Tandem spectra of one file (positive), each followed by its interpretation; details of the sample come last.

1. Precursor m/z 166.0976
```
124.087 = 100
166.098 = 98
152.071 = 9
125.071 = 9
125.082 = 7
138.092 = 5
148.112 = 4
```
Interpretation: C8H12N3O+; most likely C8H11N3O as [M+H]+. No structure assigned. Class: Organonitrogen compounds. Estimated probability 0.99. tR 801 s.
Fragment ions: 124.087: C6H10N3+ (loss of C2H2O); 125.071: C6H9N2O+ (loss of C2H3N); 166.098: precursor
Candidates for C8H11N3O [M+H]+, with the chance of each: N-(2,5-dimethylpyrimidin-4-yl)acetamide, CC(=O)Nc1nc(C)ncc1C (in silico) 0.08; N-(2,6-dimethylpyrimidin-4-yl)acetamide, CC(=O)Nc1cc(C)nc(C)n1 (in silico) 0.06; N-(4,6-dimethylpyrimidin-2-yl)acetamide, CC(=O)Nc1nc(C)cc(C)n1 0.06; something else 0.80

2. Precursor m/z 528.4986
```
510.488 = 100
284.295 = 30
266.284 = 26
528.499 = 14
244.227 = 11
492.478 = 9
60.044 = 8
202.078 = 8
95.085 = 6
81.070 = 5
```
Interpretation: C32H66NO4+; most likely C32H65NO4 as [M+H]+. No structure assigned. Class: Sphingolipids. Estimated probability 0.99. tR 801 s.
Fragment ions: 60.044: C2H6NO+; 81.070: C6H9+; 95.085: C7H11+; 244.227: C14H30NO2+; 266.284: C18H36N+; 284.295: C18H38NO+; 492.478: C32H62NO2+ (loss of 2 H2O); 510.488: C32H64NO3+ (loss of H2O); 528.499: precursor

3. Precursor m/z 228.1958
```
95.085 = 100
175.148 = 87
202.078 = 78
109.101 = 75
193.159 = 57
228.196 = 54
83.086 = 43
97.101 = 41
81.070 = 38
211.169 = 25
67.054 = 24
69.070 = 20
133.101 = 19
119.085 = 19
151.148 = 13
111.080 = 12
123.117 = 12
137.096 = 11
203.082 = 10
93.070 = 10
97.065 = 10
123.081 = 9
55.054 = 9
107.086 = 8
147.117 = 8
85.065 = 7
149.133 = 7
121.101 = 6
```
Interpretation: Ion formula C13H26NO2+; adduct and structure open. Estimated probability 1.00. tR 802 s.
Fragment ions: 55.054: C4H7+; 67.054: C5H7+; 69.070: C5H9+; 81.070: C6H9+; 83.086: C6H11+; 85.065: C5H9O+; 93.070: C7H9+; 95.085: C7H11+; 97.065: C6H9O+; 97.101: C7H13+; 107.086: C8H11+; 109.101: C8H13+; 111.080: C7H11O+; 119.085: C9H11+; 121.101: C9H13+; 123.081: C8H11O+; 123.117: C9H15+; 133.101: C10H13+ (loss of C3H13NO2); 147.117: C11H15+ (loss of C2H11NO2); 149.133: C11H17+ (loss of C2H9NO2); 151.148: C11H19+ (loss of C2H7NO2); 175.148: C13H19+ (loss of 2 H2O + NH3); 193.159: C13H21O+ (loss of H2O + NH3); 211.169: C13H23O2+ (loss of NH3); 228.196: precursor

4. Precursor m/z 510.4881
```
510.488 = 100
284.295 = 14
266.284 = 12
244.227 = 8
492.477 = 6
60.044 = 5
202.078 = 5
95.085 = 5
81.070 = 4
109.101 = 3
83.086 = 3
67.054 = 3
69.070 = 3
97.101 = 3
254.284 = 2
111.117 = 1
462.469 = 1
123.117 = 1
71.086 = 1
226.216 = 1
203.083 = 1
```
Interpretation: Ion formula C32H64NO3+; adduct and structure open. Class: Sphingolipids. Estimated probability 1.00. tR 802 s.
Fragment ions: 60.044: C2H6NO+; 67.054: C5H7+; 69.070: C5H9+; 71.086: C5H11+; 81.070: C6H9+; 83.086: C6H11+; 95.085: C7H11+; 97.101: C7H13+; 109.101: C8H13+; 111.117: C8H15+; 123.117: C9H15+; 226.216: C14H28NO+; 244.227: C14H30NO2+; 254.284: C17H36N+; 266.284: C18H36N+; 284.295: C18H38NO+; 492.477: C32H62NO2+ (loss of H2O); 510.488: precursor

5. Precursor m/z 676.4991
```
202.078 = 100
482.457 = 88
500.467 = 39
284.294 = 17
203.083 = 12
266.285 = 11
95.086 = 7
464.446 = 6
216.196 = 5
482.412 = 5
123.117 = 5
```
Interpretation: C36H70NO10+; most likely C36H69NO10 as [M+H]+. No structure assigned. Estimated probability 0.94. tR 803 s.
Fragment ions: 95.086: C7H11+; 123.117: C9H15+; 216.196: C12H26NO2+; 266.285: C18H36N+; 284.294: C18H38NO+; 464.446: C30H58NO2+; 482.457: C30H60NO3+; 500.467: C30H62NO4+
Candidates for C36H69NO10 [M+H]+, with the chance of each: CCCCCCCCCCCCCCCC(O)C(COC1OC(C(=O)O)C(O)C(O)C1O)NC(=O)C(O)CCCCCCCCCC (in silico) 0.22; something else 0.78

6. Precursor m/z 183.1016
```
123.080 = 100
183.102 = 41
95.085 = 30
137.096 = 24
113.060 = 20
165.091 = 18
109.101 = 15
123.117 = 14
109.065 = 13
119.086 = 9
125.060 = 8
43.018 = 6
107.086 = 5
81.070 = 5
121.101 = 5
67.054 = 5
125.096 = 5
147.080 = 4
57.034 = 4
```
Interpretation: C10H15O3+; most likely C10H14O3 as [M+H]+. No structure assigned. Estimated probability 0.84. tR 803 s.
Fragment ions: 43.018: C2H3O+; 57.034: C3H5O+; 67.054: C5H7+; 81.070: C6H9+; 95.085: C7H11+ (loss of C3H4O3); 107.086: C8H11+ (loss of C2H4O3); 109.065: C7H9O+ (loss of C3H6O2); 109.101: C8H13+ (loss of C2H2O3); 113.060: C6H9O2+ (loss of C4H6O); 119.086: C9H11+ (loss of CH2O2 + H2O); 121.101: C9H13+ (loss of CH2O3); 123.080: C8H11O+ (loss of C2H4O2); 125.060: C7H9O2+ (loss of C3H6O); 125.096: C8H13O+ (loss of C2H2O2); 137.096: C9H13O+ (loss of CH2O2); 147.080: C10H11O+ (loss of 2 H2O); 165.091: C10H13O2+ (loss of H2O); 183.102: precursor

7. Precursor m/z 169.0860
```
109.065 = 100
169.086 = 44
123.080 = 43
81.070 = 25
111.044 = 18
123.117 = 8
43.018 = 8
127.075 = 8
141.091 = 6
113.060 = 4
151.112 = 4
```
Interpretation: Ion formula C9H13O3+; adduct and structure open. Estimated probability 1.00. tR 804 s.
Fragment ions: 43.018: C2H3O+; 81.070: C6H9+ (loss of C3H4O3); 109.065: C7H9O+ (loss of C2H4O2); 111.044: C6H7O2+ (loss of C3H6O); 113.060: C6H9O2+ (loss of C3H4O); 123.080: C8H11O+ (loss of CH2O2); 127.075: C7H11O2+ (loss of C2H2O); 141.091: C8H13O2+ (loss of CO); 169.086: precursor

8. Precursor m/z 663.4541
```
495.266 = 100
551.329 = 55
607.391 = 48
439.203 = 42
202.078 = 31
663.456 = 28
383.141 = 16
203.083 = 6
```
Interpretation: [M+H]+ of Tris(2,4-di-tert-butylphenyl)phosphate (C42H63O4P); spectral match. CC(C)(C)c1ccc(OP(=O)(Oc2ccc(C(C)(C)C)cc2C(C)(C)C)Oc2ccc(C(C)(C)C)cc2C(C)(C)C)c(C(C)(C)C)c1. Belongs to Organic phosphoric acids and derivatives. tR 805 s.
Fragment ions: 383.141: C22H24O4P+; 439.203: C26H32O4P+; 495.266: C30H40O4P+; 551.329: C34H48O4P+; 607.391: C38H56O4P+ (loss of C4H8); 663.456: precursor

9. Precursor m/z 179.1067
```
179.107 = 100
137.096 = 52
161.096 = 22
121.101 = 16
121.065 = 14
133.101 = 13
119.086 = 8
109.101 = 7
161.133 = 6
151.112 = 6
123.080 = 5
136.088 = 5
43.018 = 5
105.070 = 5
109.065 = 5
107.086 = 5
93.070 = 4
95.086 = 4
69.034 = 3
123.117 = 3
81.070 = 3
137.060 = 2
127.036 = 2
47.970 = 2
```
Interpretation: C11H15O2+; most likely C11H14O2 as [M+H]+. No structure assigned. Class: Organooxygen compounds. Estimated probability 0.83. tR 806 s.
Fragment ions: 43.018: C2H3O+; 69.034: C4H5O+; 81.070: C6H9+ (loss of C5H6O2); 93.070: C7H9+ (loss of C4H6O2); 95.086: C7H11+ (loss of C4H4O2); 105.070: C8H9+ (loss of C3H6O2); 107.086: C8H11+ (loss of C3H4O2); 109.065: C7H9O+ (loss of C4H6O); 109.101: C8H13+ (loss of C3H2O2); 119.086: C9H11+ (loss of C2H4O2); 121.065: C8H9O+ (loss of C3H6O); 121.101: C9H13+ (loss of C2H2O2); 123.080: C8H11O+ (loss of C3H4O); 123.117: C9H15+ (loss of C2O2); 133.101: C10H13+ (loss of CH2O2); 136.088: C9H12O+•; 137.060: C8H9O2+ (loss of C3H6); 137.096: C9H13O+ (loss of C2H2O); 151.112: C10H15O+ (loss of CO); 161.096: C11H13O+ (loss of H2O); 179.107: precursor
Candidates for C11H14O2 [M+H]+, with the chance of each: 3-acetyl-2,4,4-trimethylcyclohexa-2,5-dien-1-one, CC(=O)C1=C(C)C(=O)C=CC1(C)C 0.16; 2,6-dimethyl-6-(2-oxopropyl)cyclohexa-2,4-dien-1-one, CC(=O)CC1(C)C=CC=C(C)C1=O 0.10; 5-acetyl-4,6,6-trimethylcyclohexa-2,4-dien-1-one, CC(=O)C1=C(C)C=CC(=O)C1(C)C 0.07; something else 0.67

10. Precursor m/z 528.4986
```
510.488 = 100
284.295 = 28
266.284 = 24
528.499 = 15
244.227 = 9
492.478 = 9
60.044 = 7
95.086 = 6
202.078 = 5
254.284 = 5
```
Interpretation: Ion formula C32H66NO4+; adduct and structure open. Class: Sphingolipids. Estimated probability 1.00. tR 807 s.
Fragment ions: 60.044: C2H6NO+; 95.086: C7H11+; 244.227: C14H30NO2+; 254.284: C17H36N+; 266.284: C18H36N+; 284.295: C18H38NO+; 492.478: C32H62NO2+ (loss of 2 H2O); 510.488: C32H64NO3+ (loss of H2O); 528.499: precursor

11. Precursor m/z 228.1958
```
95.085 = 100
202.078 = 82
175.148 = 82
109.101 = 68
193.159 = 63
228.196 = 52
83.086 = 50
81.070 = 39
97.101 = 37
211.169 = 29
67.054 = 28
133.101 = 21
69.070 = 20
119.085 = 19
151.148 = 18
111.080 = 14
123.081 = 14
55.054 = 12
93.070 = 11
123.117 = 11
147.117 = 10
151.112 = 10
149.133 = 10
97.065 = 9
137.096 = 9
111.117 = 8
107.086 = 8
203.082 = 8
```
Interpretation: Ion formula C13H26NO2+; adduct and structure open. Estimated probability 1.00. tR 808 s.
Fragment ions: 55.054: C4H7+; 67.054: C5H7+; 69.070: C5H9+; 81.070: C6H9+; 83.086: C6H11+; 93.070: C7H9+; 95.085: C7H11+; 97.065: C6H9O+; 97.101: C7H13+; 107.086: C8H11+; 109.101: C8H13+; 111.080: C7H11O+; 111.117: C8H15+; 119.085: C9H11+; 123.081: C8H11O+; 123.117: C9H15+; 133.101: C10H13+ (loss of C3H13NO2); 147.117: C11H15+ (loss of C2H11NO2); 149.133: C11H17+ (loss of C2H9NO2); 151.112: C10H15O+ (loss of C3H11NO); 151.148: C11H19+ (loss of C2H7NO2); 175.148: C13H19+ (loss of 2 H2O + NH3); 193.159: C13H21O+ (loss of H2O + NH3); 211.169: C13H23O2+ (loss of NH3); 228.196: precursor

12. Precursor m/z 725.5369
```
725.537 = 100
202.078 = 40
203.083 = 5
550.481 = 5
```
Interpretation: Unknown. tR 809 s.

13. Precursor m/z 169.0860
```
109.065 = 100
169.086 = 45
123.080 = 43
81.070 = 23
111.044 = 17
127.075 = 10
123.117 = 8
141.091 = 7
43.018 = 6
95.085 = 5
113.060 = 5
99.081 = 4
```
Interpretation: Ion formula C9H13O3+; adduct and structure open. Estimated probability 1.00. tR 810 s.
Fragment ions: 43.018: C2H3O+; 81.070: C6H9+ (loss of C3H4O3); 95.085: C7H11+ (loss of C2H2O3); 99.081: C6H11O+ (loss of C3H2O2); 109.065: C7H9O+ (loss of C2H4O2); 111.044: C6H7O2+ (loss of C3H6O); 113.060: C6H9O2+ (loss of C3H4O); 123.080: C8H11O+ (loss of CH2O2); 127.075: C7H11O2+ (loss of C2H2O); 141.091: C8H13O2+ (loss of CO); 169.086: precursor

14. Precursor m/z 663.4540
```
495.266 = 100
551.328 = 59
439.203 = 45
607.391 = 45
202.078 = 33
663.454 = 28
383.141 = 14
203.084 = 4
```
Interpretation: C42H63O4P, seen as [M+H]+. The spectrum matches Tris(2,4-di-tert-butylphenyl)phosphate, CC(C)(C)c1ccc(OP(=O)(Oc2ccc(C(C)(C)C)cc2C(C)(C)C)Oc2ccc(C(C)(C)C)cc2C(C)(C)C)c(C(C)(C)C)c1 (MSI level 2). Isomers are not excluded. (Organic acids and derivatives / Organic phosphoric acids and derivatives). tR 811 s.
Fragment ions: 383.141: C22H24O4P+; 439.203: C26H32O4P+; 495.266: C30H40O4P+; 551.328: C34H48O4P+; 607.391: C38H56O4P+ (loss of C4H8); 663.454: precursor

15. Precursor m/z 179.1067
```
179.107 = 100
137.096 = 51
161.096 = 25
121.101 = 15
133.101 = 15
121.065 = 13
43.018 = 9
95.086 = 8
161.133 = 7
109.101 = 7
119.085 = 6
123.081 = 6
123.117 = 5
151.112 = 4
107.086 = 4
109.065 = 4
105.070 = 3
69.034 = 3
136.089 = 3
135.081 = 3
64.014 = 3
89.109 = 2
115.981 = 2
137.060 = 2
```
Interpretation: Ion formula C11H15O2+; adduct and structure open. Class: Organooxygen compounds. Estimated probability 1.00. tR 812 s.
Fragment ions: 43.018: C2H3O+; 69.034: C4H5O+; 95.086: C7H11+ (loss of C4H4O2); 105.070: C8H9+ (loss of C3H6O2); 107.086: C8H11+ (loss of C3H4O2); 109.065: C7H9O+ (loss of C4H6O); 109.101: C8H13+ (loss of C3H2O2); 119.085: C9H11+ (loss of C2H4O2); 121.065: C8H9O+ (loss of C3H6O); 121.101: C9H13+ (loss of C2H2O2); 123.081: C8H11O+ (loss of C3H4O); 123.117: C9H15+ (loss of C2O2); 133.101: C10H13+ (loss of CH2O2); 135.081: C9H11O+ (loss of C2H4O); 137.060: C8H9O2+ (loss of C3H6); 137.096: C9H13O+ (loss of C2H2O); 151.112: C10H15O+ (loss of CO); 161.096: C11H13O+ (loss of H2O); 179.107: precursor

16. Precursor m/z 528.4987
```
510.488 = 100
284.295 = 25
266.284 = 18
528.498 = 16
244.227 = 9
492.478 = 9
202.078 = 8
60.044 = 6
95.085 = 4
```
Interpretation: Ion formula C32H66NO4+; adduct and structure open. Class: Sphingolipids. Estimated probability 1.00. tR 813 s.
Fragment ions: 60.044: C2H6NO+; 95.085: C7H11+; 244.227: C14H30NO2+; 266.284: C18H36N+; 284.295: C18H38NO+; 492.478: C32H62NO2+ (loss of 2 H2O); 510.488: C32H64NO3+ (loss of H2O); 528.498: precursor

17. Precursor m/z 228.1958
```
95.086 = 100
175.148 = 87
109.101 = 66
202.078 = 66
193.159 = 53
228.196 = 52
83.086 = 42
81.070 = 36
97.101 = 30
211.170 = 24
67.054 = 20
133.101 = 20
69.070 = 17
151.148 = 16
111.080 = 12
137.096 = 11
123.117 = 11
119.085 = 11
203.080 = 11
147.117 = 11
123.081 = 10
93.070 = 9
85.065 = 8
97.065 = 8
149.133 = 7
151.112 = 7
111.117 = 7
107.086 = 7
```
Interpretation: Ion formula C13H26NO2+; adduct and structure open. Class: Fatty Acyls. Estimated probability 1.00. tR 814 s.
Fragment ions: 67.054: C5H7+; 69.070: C5H9+; 81.070: C6H9+; 83.086: C6H11+; 85.065: C5H9O+; 93.070: C7H9+; 95.086: C7H11+; 97.065: C6H9O+; 97.101: C7H13+; 107.086: C8H11+; 109.101: C8H13+; 111.080: C7H11O+; 111.117: C8H15+; 119.085: C9H11+; 123.081: C8H11O+; 123.117: C9H15+; 133.101: C10H13+ (loss of C3H13NO2); 147.117: C11H15+ (loss of C2H11NO2); 149.133: C11H17+ (loss of C2H9NO2); 151.112: C10H15O+ (loss of C3H11NO); 151.148: C11H19+ (loss of C2H7NO2); 175.148: C13H19+ (loss of 2 H2O + NH3); 193.159: C13H21O+ (loss of H2O + NH3); 211.170: C13H23O2+ (loss of NH3); 228.196: precursor

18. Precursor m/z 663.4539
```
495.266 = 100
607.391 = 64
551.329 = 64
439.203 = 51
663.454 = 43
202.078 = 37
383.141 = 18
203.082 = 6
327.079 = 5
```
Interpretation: [M+H]+, C42H63O4P, c1c(C(C)(C)C)ccc(OP(=O)(Oc2ccc(C(C)(C)C)cc2C(C)(C)C)Oc2ccc(C(C)(C)C)cc2C(C)(C)C)c1C(C)(C)C, Tris(2,4-di-tert-butylphenyl)phosphate [level 2]. (Organic phosphoric acids and derivatives). tR 817 s.
Fragment ions: 383.141: C22H24O4P+; 439.203: C26H32O4P+; 495.266: C30H40O4P+; 551.329: C34H48O4P+; 607.391: C38H56O4P+ (loss of C4H8); 663.454: precursor

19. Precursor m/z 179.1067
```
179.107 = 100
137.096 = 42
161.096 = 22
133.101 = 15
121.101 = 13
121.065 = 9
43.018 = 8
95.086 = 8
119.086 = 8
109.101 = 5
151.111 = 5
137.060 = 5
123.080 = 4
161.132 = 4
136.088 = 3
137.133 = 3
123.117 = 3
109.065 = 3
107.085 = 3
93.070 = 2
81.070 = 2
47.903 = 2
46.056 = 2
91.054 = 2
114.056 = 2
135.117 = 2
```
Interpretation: Ion formula C11H15O2+; adduct and structure open. Class: Organooxygen compounds. Estimated probability 1.00. tR 818 s.
Fragment ions: 43.018: C2H3O+; 81.070: C6H9+ (loss of C5H6O2); 91.054: C7H7+ (loss of C4H8O2); 93.070: C7H9+ (loss of C4H6O2); 95.086: C7H11+ (loss of C4H4O2); 107.085: C8H11+ (loss of C3H4O2); 109.065: C7H9O+ (loss of C4H6O); 109.101: C8H13+ (loss of C3H2O2); 119.086: C9H11+ (loss of C2H4O2); 121.065: C8H9O+ (loss of C3H6O); 121.101: C9H13+ (loss of C2H2O2); 123.080: C8H11O+ (loss of C3H4O); 123.117: C9H15+ (loss of C2O2); 133.101: C10H13+ (loss of CH2O2); 135.117: C10H15+ (loss of CO2); 137.060: C8H9O2+ (loss of C3H6); 137.096: C9H13O+ (loss of C2H2O); 151.111: C10H15O+ (loss of CO); 161.096: C11H13O+ (loss of H2O); 179.107: precursor

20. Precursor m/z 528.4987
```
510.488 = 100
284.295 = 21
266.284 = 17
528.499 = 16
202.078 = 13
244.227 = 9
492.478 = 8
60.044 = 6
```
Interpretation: Ion formula C32H66NO4+; adduct and structure open. Class: Sphingolipids. Estimated probability 1.00. tR 819 s.
Fragment ions: 60.044: C2H6NO+; 244.227: C14H30NO2+; 266.284: C18H36N+; 284.295: C18H38NO+; 492.478: C32H62NO2+ (loss of 2 H2O); 510.488: C32H64NO3+ (loss of H2O); 528.499: precursor

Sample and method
Listed for the study as a whole: Synechococcus, environmental samples
Instrument: Orbitrap Exploris 480
Run details: method: Pos mode, MS2, Orbitrap Exploris 480, C18; material: algal extract only
Data set: DOM Interlab Ring Trial LCMS - Lab 26
